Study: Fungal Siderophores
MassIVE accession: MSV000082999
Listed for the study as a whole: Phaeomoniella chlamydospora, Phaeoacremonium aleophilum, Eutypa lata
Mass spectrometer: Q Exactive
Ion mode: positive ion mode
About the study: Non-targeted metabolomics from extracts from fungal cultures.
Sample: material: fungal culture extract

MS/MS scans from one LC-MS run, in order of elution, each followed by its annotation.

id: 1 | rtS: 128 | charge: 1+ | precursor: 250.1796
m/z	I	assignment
58.0655	4	C3H8N+
91.0541	47	C7H7+
158.1174	21	C8H16NO2+
250.1797	100	precursor
Call: Likely formula C15H24NO2 ([M]+, ion C15H24NO2+). Likely class: Benzene and substituted derivatives.
Possible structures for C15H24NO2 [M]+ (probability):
C[N+](C)(CCCCCC(=O)O)Cc1ccccc1 (in silico) (0.23)
other (0.77)

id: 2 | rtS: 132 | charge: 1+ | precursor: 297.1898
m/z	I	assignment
59.0495	9	C3H7O+
84.9596	11
89.0596	100	C4H9O2+
133.0856	64
158.9274	6
176.9378	8
177.1118	8
204.9329	11
214.9167	10
232.9277	68
239.1480	6	C10H23O6+
250.9382	45
255.9428	6
297.1909	9	precursor
Call: Likely formula C13H28O7 ([M+H]+, ion C13H29O7+). Likely class: Organooxygen compounds.
Possible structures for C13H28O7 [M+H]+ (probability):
hexaethylene glycol monomethyl ether, COCCOCCOCCOCCOCCOCCO (0.49)
OCCCOCCOCCOCCOCCOCCO (0.15)
CC(O)COCCOCCOCCOCCOCCO (0.04)
other (0.32)

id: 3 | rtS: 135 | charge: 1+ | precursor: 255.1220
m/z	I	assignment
121.0645	7	C8H9O+
123.0801	16	C8H11O+
135.0803	9	C9H11O+
147.0802	22	C10H11O+
149.0596	9	C9H9O2+
151.0751	41	C9H11O2+
165.0907	32	C10H13O2+
175.0750	23	C11H11O2+
177.0907	7	C11H13O2+
191.1065	6	C12H15O2+
193.0856	64	C11H13O3+
209.1169	45	C12H17O3+
237.1116	15	C13H17O4+
255.1221	100	precursor
Call: Likely formula C13H18O5 ([M+H]+, ion C13H19O5+). Likely class: Azaphilones.
Possible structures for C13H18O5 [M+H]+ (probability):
CC(O)CC1=CC2=CC(=O)C(C)(O)C(O)C2CO1 (in silico) (0.10)
other (0.90)

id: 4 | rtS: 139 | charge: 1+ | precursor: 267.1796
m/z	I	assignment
59.0495	44	C3H7O+
87.0443	4	C4H7O2+
89.0597	100	C4H9O2+
103.0752	23	C5H11O2+
107.0706	4
133.0858	51
147.1020	9	C7H15O3+
151.0965	3
191.1277	4
209.1385	6	C9H21O5+
243.8996	4
267.1816	3	precursor
Call: Ion formula C12H27O6+; adduct and structure open. Likely class: Organooxygen compounds.

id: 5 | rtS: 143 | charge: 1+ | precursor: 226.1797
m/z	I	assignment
60.0447	45	C2H6NO+
67.0544	9	C5H7+
71.0492	6	C4H7O+
81.0698	12	C6H9+
83.0854	6	C6H11+
93.0697	15	C7H9+
95.0853	8	C7H11+
107.0853	12	C8H11+
109.1009	8	C8H13+
121.1008	7	C9H13+
149.1321	35	C11H17+
166.1586	8	C11H20N+
184.1691	90	C11H22NO+
226.1797	100	precursor
Call: Ion formula C13H24NO2+; adduct and structure open.

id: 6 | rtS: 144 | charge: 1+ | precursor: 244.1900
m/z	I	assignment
60.0447	38	C2H6NO+
67.0544	8	C5H7+
81.0699	11	C6H9+
83.0855	5	C6H11+
93.0697	13	C7H9+
95.0853	6	C7H11+
107.0853	12	C8H11+
109.1009	6	C8H13+
121.1009	6	C9H13+
149.1322	30	C11H17+
166.1587	5	C11H20N+
184.1691	72	C11H22NO+
226.1797	55	C13H24NO2+
244.1901	100	precursor
Call: Ion formula C13H26NO3+; adduct and structure open.

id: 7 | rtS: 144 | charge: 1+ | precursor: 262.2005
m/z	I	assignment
60.0448	29	C2H6NO+
67.0545	6	C5H7+
81.0699	9	C6H9+
93.0697	13	C7H9+
107.0854	10	C8H11+
121.1009	5	C9H13+
149.1323	39	C11H17+
166.1588	8	C11H20N+
184.1692	90	C11H22NO+
202.1796	8	C11H24NO2+
208.1693	7	C13H22NO+
226.1799	100	C13H24NO2+
244.1903	38	C13H26NO3+
262.2008	15	precursor
Call: Ion formula C13H28NO4+; adduct and structure open.

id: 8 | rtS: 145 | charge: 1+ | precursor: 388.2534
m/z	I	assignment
87.0441	4
89.0596	100	C4H9O2+ (*CCOCCO)
133.0857	63
177.1119	20
221.1380	3
283.1745	3
371.2271	97	C16H35O9+
388.2537	21	precursor
Call: Best structure, with high confidence: Octaethylene glycol, OCCOCCOCCOCCOCCOCCOCCOCCO (C16H34O9, [M+NH4]+). Likely class: Organooxygen compounds.
Possible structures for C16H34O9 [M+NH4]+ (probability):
Octaethylene glycol, OCCOCCOCCOCCOCCOCCOCCOCCO (0.92)
other (0.08)

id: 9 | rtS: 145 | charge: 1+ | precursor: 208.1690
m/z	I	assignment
60.0448	14	C2H6NO+
67.0545	24	C5H7+
79.0543	20	C6H7+
81.0699	34	C6H9+
84.9596	36
93.0697	56	C7H9+
95.0853	12	C7H11+
102.9701	10
107.0853	45	C8H11+
121.1009	15	C9H13+
143.9966	25
149.1323	100	C11H17+
166.1587	24	C11H20N+
208.1692	72	precursor
Call: Ion formula C13H22NO+; adduct and structure open.

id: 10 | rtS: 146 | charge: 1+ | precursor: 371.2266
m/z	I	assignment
87.0440	4
89.0596	100	C4H9O2+
133.0856	63
177.1118	21
283.1744	5	C12H27O7+
371.2270	41	precursor
Call: Ion formula C16H35O9+; adduct and structure open. Likely class: Organooxygen compounds.

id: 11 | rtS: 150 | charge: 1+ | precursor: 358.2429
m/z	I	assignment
59.0496	6	C3H7O+
87.0441	7	C4H7O2+
89.0596	100	C4H9O2+
133.0856	54
147.1013	5	C7H15O3+
177.1118	24
233.0483	7
251.0582	16
283.1736	14
317.0271	7
335.0374	20
341.2164	77	C15H33O8+
358.2437	7	precursor
Call: Likely formula C15H32O8 ([M+NH4]+, ion C15H36NO8+). Likely class: Organooxygen compounds.
Possible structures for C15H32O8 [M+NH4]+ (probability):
COCCOCCOCCOCCOCCOCCOCCO (0.30)
OCCCOCCOCCOCCOCCOCCOCCO (0.19)
CC(O)COCCOCCOCCOCCOCCOCCO (0.17)
CC(CO)OCCOCCOCCOCCOCCOCCO (in silico) (0.03)
other (0.31)

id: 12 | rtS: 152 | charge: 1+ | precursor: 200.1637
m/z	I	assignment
58.0654	4
67.0543	5	C5H7+
70.0651	7
71.0491	4	C4H7O+
81.0697	12	C6H9+
95.0851	7	C7H11+
105.0695	8	C8H9+
107.0851	16	C8H11+
123.1162	6	C9H15+
125.0955	16
147.1161	14	C11H15+
164.1428	5	C11H18N+
182.1532	31	C11H20NO+
200.1635	100	precursor
Call: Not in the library, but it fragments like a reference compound (CCCC(C)CC(CN)CC(=O)O) offset by +12.0000 = +C. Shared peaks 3, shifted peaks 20. So [M+H]+ of C11H21NO2. The formula is firmer than the structure.

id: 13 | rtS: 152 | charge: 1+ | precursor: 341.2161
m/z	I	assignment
59.0495	7	C3H7O+
87.0440	8	C4H7O2+
89.0596	100	C4H9O2+
103.0752	4
133.0856	57
147.1013	5	C7H15O3+
177.1118	20
239.1486	4	C10H23O6+
283.1744	6	C12H27O7+
341.2173	22	precursor
Call: Ion formula C15H33O8+; adduct and structure open. Likely class: Organooxygen compounds.

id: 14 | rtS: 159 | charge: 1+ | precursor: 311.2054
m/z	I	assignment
59.0495	25	C3H7O+
87.0438	4
89.0596	100	C4H9O2+
103.0752	16	C5H11O2+
107.0697	4
133.0857	41
147.1013	17	C7H15O3+
151.0957	3
177.1118	7
191.1266	4
209.1369	3
253.1647	8	C11H25O6+
Call: Likely formula C14H30O7 ([M+H]+, ion C14H31O7+). Likely class: Organooxygen compounds.
Possible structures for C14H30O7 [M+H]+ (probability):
CC(O)COC(C)COCCOCCOCCOCCO (in silico) (0.08)
CC(CO)OCC(C)OCCOCCOCCOCCO (in silico) (0.07)
CC(O)COCCOCCOCCOCCOCC(C)O (in silico) (0.03)
other (0.82)

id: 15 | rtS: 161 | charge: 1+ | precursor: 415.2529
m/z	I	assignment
87.0440	5	C4H7O2+
89.0596	100	C4H9O2+ (*CCOCCO)
133.0857	66
177.1119	20
221.1380	4	C10H21O5+ (*CCOCCOCCOCCOCCO)
327.2007	3	C14H31O8+ (*OCCOCCOCCOCCOCCOCCOCCO)
415.2531	50	precursor
Call: Level 2: Nonaethylene glycol | C18H38O10 | [M+H]+ | OCCOCCOCCOCCOCCOCCOCCOCCOCCO. Belongs to Organic oxygen compounds / Organooxygen compounds.

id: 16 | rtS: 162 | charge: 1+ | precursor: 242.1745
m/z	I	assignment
60.0447	14	C2H6NO+
81.0699	5	C6H9+
93.0697	6	C7H9+
95.0854	4	C7H11+
105.0697	4	C8H9+
107.0853	5	C8H11+
125.0958	5	C8H13O+
147.1165	12	C11H15+
165.1272	7	C11H17O+
168.1378	4
182.1537	16	C11H20NO+
200.1640	100	C11H22NO2+
224.1642	15	C13H22NO2+
242.1746	50	precursor
Call: Ion formula C13H24NO3+; adduct and structure open.

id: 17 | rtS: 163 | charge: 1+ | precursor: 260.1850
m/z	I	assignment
60.0447	27	C2H6NO+
93.0697	12	C7H9+
95.0855	8	C7H11+
105.0699	8	C8H9+
110.0962	10	C7H12N+
147.1168	15	C11H15+
165.1274	14	C11H17O+
168.1381	8	C10H18NO+
172.9522	12
182.1538	25	C11H20NO+
200.1642	38	C11H22NO2+
224.1644	44	C13H22NO2+
242.1747	100	C13H24NO3+
260.1857	12	precursor
Call: Ion formula C13H26NO4+; adduct and structure open.

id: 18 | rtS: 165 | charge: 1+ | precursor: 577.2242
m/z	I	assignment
120.0806	92	C8H10N+
166.0860	100	C9H12NO2+
177.1020	26
223.1074	47	C11H15N2O3+
252.0980	15	C11H14N3O4+
270.1067	12	C9H14N6O4+•
280.1288	20	C13H18N3O4+
298.1024	40	C12H16N3O6+
309.1199	10	C13H17N4O5+
310.1029	10	C13H16N3O6+
351.1673	11	C18H25NO6+•
355.1241	37	C14H19N4O7+
412.1448	53	C16H22N5O8+
577.2233	57	precursor
Call: Likely formula C25H32N6O10 ([M+H]+, ion C25H33N6O10+). Likely class: Polypeptides.
Possible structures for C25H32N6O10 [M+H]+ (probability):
CC(NC(=O)C(CC(=O)O)NC(=O)C1CCC(=O)N1)C(=O)NCC(=O)NCC(=O)NC(Cc1ccccc1)C(=O)O (in silico) (0.19)
other (0.81)

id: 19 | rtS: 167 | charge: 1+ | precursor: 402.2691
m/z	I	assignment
59.0495	6	C3H7O+
87.0440	10	C4H7O2+
89.0596	100	C4H9O2+
103.0753	3
133.0857	60
147.1014	3
177.1119	16
327.2005	10	C14H31O8+
385.2426	71	C17H37O9+
402.2690	22	precursor
Call: Likely formula C17H36O9 ([M+NH4]+, ion C17H40NO9+). Likely class: Organooxygen compounds.
Possible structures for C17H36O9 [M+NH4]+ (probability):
COCCOCCOCCOCCOCCOCCOCCOCCO (0.23)
OCCOCCOCCOCCCOCCOCCOCCOCCO (in silico) (0.06)
OCCOCCOCCCOCCOCCOCCOCCOCCO (in silico) (0.03)
other (0.68)

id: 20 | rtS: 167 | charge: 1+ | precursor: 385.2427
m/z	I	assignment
59.0495	8	C3H7O+
87.0440	10	C4H7O2+
89.0596	100	C4H9O2+
103.0752	4
131.0700	4
133.0856	65
147.1012	3
177.1118	17
221.1380	3
239.1487	3
283.1741	4	C12H27O7+
327.2003	10	C14H31O8+
385.2426	28	precursor
Call: Likely formula C17H36O9 ([M+H]+, ion C17H37O9+). Likely class: Organooxygen compounds.
Possible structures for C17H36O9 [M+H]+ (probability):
COCCOCCOCCOCCOCCOCCOCCOCCO (0.15)
CC(CO)OCCOCCOCCOCCOCCOCCOCCO (in silico) (0.08)
CC(O)COCCOCCOCCOCCOCCOCCOCCO (0.05)
OCCCOCCOCCOCCOCCOCCOCCOCCO (in silico) (0.03)
other (0.69)

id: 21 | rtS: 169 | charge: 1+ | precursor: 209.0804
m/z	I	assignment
135.0800	6	C9H11O+
163.0751	18	C10H11O2+
176.0464	3
191.0698	100	C11H11O3+
209.0804	36	precursor
Call: Likely formula C11H12O4 ([M+H]+, ion C11H13O4+).

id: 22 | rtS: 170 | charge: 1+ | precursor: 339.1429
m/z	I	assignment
103.0388	3	C4H7O3+
111.0440	4	C6H7O2+
131.0855	4	C10H11+
145.1006	7	C11H13+
147.0804	4	C10H11O+
173.0958	10	C12H13O+
175.0751	2	C11H11O2+
191.1063	5	C12H15O2+
267.1020	4	C17H15O3+
279.1208	4
303.1224	4	C17H19O5+
307.1130	7
321.1325	19	C17H21O6+
339.1429	100	precursor
Call: Likely formula C17H22O7 ([M+H]+, ion C17H23O7+).

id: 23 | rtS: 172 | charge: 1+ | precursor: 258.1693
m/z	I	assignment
57.0339	18	C3H5O+
81.0701	5	C6H9+
107.0854	12	C8H11+
124.1119	9	C8H14N+
135.1165	11	C10H15+
145.1008	36	C11H13+
163.1115	89	C11H15O+
166.1230	11	C10H16NO+
180.1380	49	C11H18NO+
198.1486	100	C11H20NO2+
216.1592	99	C11H22NO3+
222.1488	18	C13H20NO2+
240.1593	50	C13H22NO3+
258.1697	62	precursor
Call: Ion formula C13H24NO4+; adduct and structure open.

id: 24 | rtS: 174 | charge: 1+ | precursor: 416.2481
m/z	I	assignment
59.0496	6	C3H7O+
87.0440	12	C4H7O2+
89.0596	47	C4H9O2+
103.0388	100	C4H7O3+
131.0702	4
133.0856	34
147.0649	11	C6H11O4+
177.1117	9
235.1177	6
399.2223	46	C17H35O10+
416.2508	20	precursor
Call: Likely formula C17H34O10 ([M+NH4]+, ion C17H38NO10+).
Possible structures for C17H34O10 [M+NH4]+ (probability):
COC(=O)COCCOCCOCCOCCOCCOCCOCCO (0.37)
O=C(O)CCOCCOCCOCCOCCOCCOCCOCCO (0.07)
other (0.56)

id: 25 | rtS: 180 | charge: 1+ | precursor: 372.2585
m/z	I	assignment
59.0495	19	C3H7O+
87.0441	5	C4H7O2+
89.0596	100	C4H9O2+
103.0752	15	C5H11O2+
107.0701	4
133.0857	57
147.1013	21	C7H15O3+
177.1125	7
191.1273	13	C9H19O4+
355.2321	87	C16H35O8+
372.2578	7	precursor
Call: Likely formula C16H34O8 ([M+NH4]+, ion C16H38NO8+). Likely class: Organooxygen compounds.
Possible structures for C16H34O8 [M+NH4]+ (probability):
COCCOCCOCCOCCOCCOCCOCCOC (0.08)
CC(O)COC(C)COCCOCCOCCOCCOCCO (in silico) (0.06)
OCCCOCCOCCOCCOCCOCCOCCCO (0.04)
other (0.82)

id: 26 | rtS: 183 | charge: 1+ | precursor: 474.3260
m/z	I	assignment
87.0441	5	C4H7O2+
89.0596	61	C4H9O2+
131.0701	2
133.0856	44
177.1117	10
191.1278	2
283.1749	2	C12H27O7+
429.2686	27	C19H41O10+
474.3263	100	precursor
Call: Likely formula C21H44O10 ([M+NH4]+, ion C21H48NO10+). Likely class: Organooxygen compounds.
Possible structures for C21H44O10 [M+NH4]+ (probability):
CCCOCCOCCOCCOCCOCCOCCOCCOCCOCCO (0.10)
CC(O)COC(C)COC(C)COCCOCCOCCOCCOCCOCCO (in silico) (0.08)
CC(CO)OCC(C)OCC(C)OCCOCCOCCOCCOCCOCCO (in silico) (0.07)
CC(C)OCCOCCOCCOCCOCCOCCOCCOCCOCCO (0.03)
other (0.72)

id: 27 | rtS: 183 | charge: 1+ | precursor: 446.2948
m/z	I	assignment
59.0495	3
87.0440	8	C4H7O2+
89.0596	100	C4H9O2+
131.0700	4
133.0856	64
147.1011	3
177.1118	16
429.2686	48	C19H41O10+
446.2951	36	precursor
Call: Likely formula C19H40O10 ([M+NH4]+, ion C19H44NO10+). Likely class: Organooxygen compounds.
Possible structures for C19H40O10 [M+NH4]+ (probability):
CC(O)COCCOCCOCCOCCOCCOCCOCCOCCO (0.27)
CC(CO)OCCOCCOCCOCCOCCOCCOCCOCCO (in silico) (0.09)
nonaethylene glycol monomethyl ether, COCCOCCOCCOCCOCCOCCOCCOCCOCCO (0.07)
OCCCOCCOCCOCCOCCOCCOCCOCCOCCO (in silico) (0.04)
other (0.53)

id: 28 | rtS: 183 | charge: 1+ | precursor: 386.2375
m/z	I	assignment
59.0495	4	C3H7O+
87.0442	8	C4H7O2+
89.0596	27	C4H9O2+
94.0619	4
103.0387	100	C4H7O3+
117.0544	9	C5H9O3+
133.0859	8
145.1374	4
147.0650	6	C6H11O4+
369.2125	47	C16H33O9+
386.2378	9	precursor
Call: Likely formula C16H32O9 ([M+NH4]+, ion C16H36NO9+).

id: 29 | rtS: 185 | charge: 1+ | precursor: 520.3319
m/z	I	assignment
87.0440	8	C4H7O2+
89.0596	100	C4H9O2+ (*CCOCCO)
133.0857	56
177.1119	12
503.3055	21	C22H47O12+
520.3321	38	precursor
Call: Putatively undecaethylene glycol (C22H46O12, [M+NH4]+): C(COCCOCCOCCO)OCCOCCOCCOCCOCCOCCOCCO. Class: Organic oxygen compounds / Organooxygen compounds.

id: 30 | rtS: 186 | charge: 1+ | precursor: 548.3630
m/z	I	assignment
87.0441	6	C4H7O2+
89.0597	77	C4H9O2+
133.0858	47
177.1126	14
503.3057	21	C22H47O12+
548.3638	100	precursor
Call: Likely formula C24H50O12 ([M+NH4]+, ion C24H54NO12+). Likely class: Organooxygen compounds.
Possible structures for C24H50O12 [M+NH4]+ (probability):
CCOCCOCCOCCOCCOCCOCCOCCOCCOCCOCCOCCO (in silico) (0.13)
other (0.87)

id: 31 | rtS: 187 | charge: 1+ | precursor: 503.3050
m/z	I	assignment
87.0441	8	C4H7O2+
89.0597	100	C4H9O2+ (*CCOCCO)
133.0858	58
177.1120	16
221.1374	4	C10H21O5+ (*CCOCCOCCOCCOCCO)
503.3056	61	precursor
Call: [M+H]+, C22H46O12, O(CCOCCOCCO)CCOCCOCCOCCOCCOCCOCCOCCO, undecaethylene glycol [level 2]. Belongs to Organooxygen compounds. Co-elutes with 29, which gives this ion as a fragment: possibly formed in the source.

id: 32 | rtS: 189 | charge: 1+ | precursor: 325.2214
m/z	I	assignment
59.0495	79	C3H7O+
89.0597	100	C4H9O2+
101.0597	9	C5H9O2+
103.0753	71	C5H11O2+
133.0856	28
147.1013	68	C7H15O3+
161.1172	8	C8H17O3+
191.1273	9	C9H19O4+
205.1438	9	C10H21O4+
209.1393	3
223.1540	6	C10H23O5+
249.1690	3
325.2224	22	precursor
Call: Ion formula C15H33O7+; adduct and structure open. Likely class: Organooxygen compounds.

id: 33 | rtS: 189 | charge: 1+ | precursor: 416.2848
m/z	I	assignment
59.0496	15	C3H7O+
87.0441	10	C4H7O2+
89.0597	100	C4H9O2+
103.0753	8	C5H11O2+
131.0701	3
133.0857	47
147.1013	9	C7H15O3+
177.1119	16
283.1757	3
341.2167	13	C15H33O8+
399.2586	72	C18H39O9+
416.2849	29	precursor
Call: Likely formula C18H38O9 ([M+NH4]+, ion C18H42NO9+). Likely class: Organooxygen compounds.
Possible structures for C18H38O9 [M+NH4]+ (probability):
CC(O)COC(C)COCCOCCOCCOCCOCCOCCO (in silico) (0.13)
COCCOCCOCCOCCOCCOCCOCCOCCCO (0.05)
COCCOCCOCCOCCOCCOCCOCCOCCOC (0.05)
CC(CO)OCC(C)OCCOCCOCCOCCOCCOCCO (in silico) (0.03)
other (0.74)
